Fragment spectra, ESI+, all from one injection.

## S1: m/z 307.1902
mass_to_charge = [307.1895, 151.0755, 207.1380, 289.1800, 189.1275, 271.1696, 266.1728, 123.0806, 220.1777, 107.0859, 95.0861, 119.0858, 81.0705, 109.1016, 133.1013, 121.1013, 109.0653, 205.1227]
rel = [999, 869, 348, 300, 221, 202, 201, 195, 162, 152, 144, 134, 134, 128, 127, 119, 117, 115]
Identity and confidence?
No annotation. It comes off at 7.3 min.

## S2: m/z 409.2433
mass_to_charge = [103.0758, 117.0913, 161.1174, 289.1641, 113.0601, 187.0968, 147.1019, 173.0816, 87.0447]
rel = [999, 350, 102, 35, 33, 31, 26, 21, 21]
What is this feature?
Ion formula C19H37O9+; adduct and structure open. Another ion of the same compound would help confirm this. Confidence 0.96. It comes off at 7.6 min.
Peak formulas, by exact mass: m/z 103.0758 C5H11O2+ | m/z 117.0913 C6H13O2+ | m/z 161.1174 C8H17O3+

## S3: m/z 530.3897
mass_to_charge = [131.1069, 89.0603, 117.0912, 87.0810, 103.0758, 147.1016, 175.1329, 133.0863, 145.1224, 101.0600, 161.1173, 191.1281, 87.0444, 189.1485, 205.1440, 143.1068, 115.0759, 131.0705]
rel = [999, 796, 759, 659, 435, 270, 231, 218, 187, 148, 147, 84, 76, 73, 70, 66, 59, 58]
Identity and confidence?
Likely formula C25H52O10 ([M+NH4]+, ion C25H56NO10+). Confidence 0.96. It comes off at 7.8 min.
Candidates for C25H52O10 [M+NH4]+, with the chance of each: CCCCOCCOCCOCCOCCOCCOCCOCCOCCOCCOC(C)C, p=0.16 | CCCCOCCOCCOCCOCCOCCOCCOCCOCCOCCOCCC (in silico), p=0.05 | something else, p=0.79
Peak formulas, by exact mass: m/z 87.0444 C4H7O2+ | m/z 87.0810 C5H11O+ | m/z 89.0603 C4H9O2+ | m/z 101.0600 C5H9O2+ | m/z 103.0758 C5H11O2+ | m/z 115.0759 C6H11O2+ | m/z 117.0912 C6H13O2+ | m/z 131.0705 C6H11O3+ | m/z 131.1069 C7H15O2+ | m/z 133.0863 C6H13O3+ | m/z 143.1068 C8H15O2+ | m/z 145.1224 C8H17O2+ | m/z 147.1016 C7H15O3+ | m/z 161.1173 C8H17O3+ | m/z 175.1329 C9H19O3+ | m/z 189.1485 C10H21O3+ | m/z 191.1281 C9H19O4+ | m/z 205.1440 C10H21O4+

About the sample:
Source given for the study: environmental samples
Instrument: Q Exactive
Study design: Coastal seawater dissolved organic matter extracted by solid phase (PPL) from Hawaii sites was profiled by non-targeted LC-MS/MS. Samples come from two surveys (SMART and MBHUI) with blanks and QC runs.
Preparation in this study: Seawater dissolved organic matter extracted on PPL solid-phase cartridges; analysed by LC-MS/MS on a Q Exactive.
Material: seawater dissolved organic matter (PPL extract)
Extract: PPL solid phase extraction
Setting: coastal survey (MBHUI)
Study: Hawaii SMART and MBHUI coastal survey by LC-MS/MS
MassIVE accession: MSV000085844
